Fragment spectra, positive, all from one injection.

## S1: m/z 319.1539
119.0858 236 C9H11+
131.0855 183 C10H11+
133.1017 186 C10H13+
135.0805 209 C9H11O+
143.0858 200 C11H11+
145.1015 278
157.1011 278
159.0802 180 C11H11O+
159.1170 239 C12H15+
161.0961 184 C11H13O+
171.1167 359 C13H15+
173.0963 300
173.1325 230 C13H17+
185.0963 243 C13H13O+
185.1329 265 C14H17+
199.1118 234 C14H15O+
199.1483 183 C15H19+
213.0916 268 C14H13O2+
213.1273 342 C15H17O+
217.1223 239 C14H17O2+
227.1431 282 C16H19O+
231.1026 207 C14H15O3+
231.1378 271 C15H19O2+
241.1222 328 C16H17O2+
255.1381 347 C17H19O2+
259.0967 477 C15H15O4+
259.1330 303 C16H19O3+
259.1687 203
273.1121 640 C16H17O4+
273.1484 406 C17H21O3+
273.1850 304
283.1332 242 C18H19O3+
283.1695 331
301.1432 507 C18H21O4+
301.1799 543
319.1538 999 precursor
-> The ion is C18H23O5+. Confidence 1.00. RT 475 s.

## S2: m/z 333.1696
93.0705 136 C7H9+
95.0860 158 C7H11+
105.0702 140 C8H9+
107.0860 171 C8H11+
119.0857 219 C9H11+
121.1012 157 C9H13+
133.1012 198 C10H13+
145.1011 237
157.1010 237
159.1168 175 C12H15+
161.0962 133 C11H13O+
171.1170 294 C13H15+
173.0961 174
183.1167 196 C14H15+
185.1327 194 C14H17+
187.1112 199
199.1118 194 C14H15O+
199.1483 171 C15H19+
209.1328 152 C16H17+
213.1268 209
217.1222 162 C14H17O2+
227.1068 168 C15H15O2+
227.1428 272 C16H19O+
231.1382 143 C15H19O2+
241.1589 245 C17H21O+
245.1533 153 C16H21O2+
255.1382 268 C17H19O2+
269.1541 428 C18H21O2+
273.1492 222 C17H21O3+
287.1649 688 C18H23O3+
297.1488 261 C19H21O3+
297.1851 147
315.1220 152
315.1596 592 C19H23O4+
315.1961 291
333.1697 999 precursor
-> The ion is C19H25O5+. Confidence 1.00. RT 477 s.

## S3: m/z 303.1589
107.0858 97 C8H11+
119.0858 107 C9H11+
133.1014 107 C10H13+
143.0859 105 C11H11+
145.1013 106
157.1012 140
159.1167 121 C12H15+
161.0961 114 C11H13O+
169.1016 88 C13H13+
171.1166 127 C13H15+
173.0963 124
177.0913 100 C11H13O2+
183.1170 97 C14H15+
185.0969 86 C13H13O+
187.1114 96 C13H15O+
197.0965 89 C14H13O+
197.1327 192 C15H17+
201.0908 110 C13H13O2+
201.1272 116 C14H17O+
211.1484 120 C16H19+
213.1283 89 C15H17O+
215.1071 88 C14H15O2+
215.1427 153 C15H19O+
225.1274 136 C16H17O+
229.1221 88 C15H17O2+
239.1432 177 C17H19O+
241.1583 86
243.0999 83
243.1378 208 C16H19O2+
257.1538 358 C17H21O2+
261.1489 103 C16H21O3+
267.1383 92 C18H19O2+
285.1138 88
285.1487 397 C18H21O3+
285.1844 127
303.1588 999 precursor
-> The ion is C18H23O4+. Confidence 1.00. RT 478 s.

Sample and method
Source given for the study: environmental samples
Mass spectrometer: Q Exactive
Preparation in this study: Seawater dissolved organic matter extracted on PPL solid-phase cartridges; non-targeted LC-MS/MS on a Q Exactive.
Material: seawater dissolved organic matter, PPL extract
Extract: PPL solid-phase extraction
Setting: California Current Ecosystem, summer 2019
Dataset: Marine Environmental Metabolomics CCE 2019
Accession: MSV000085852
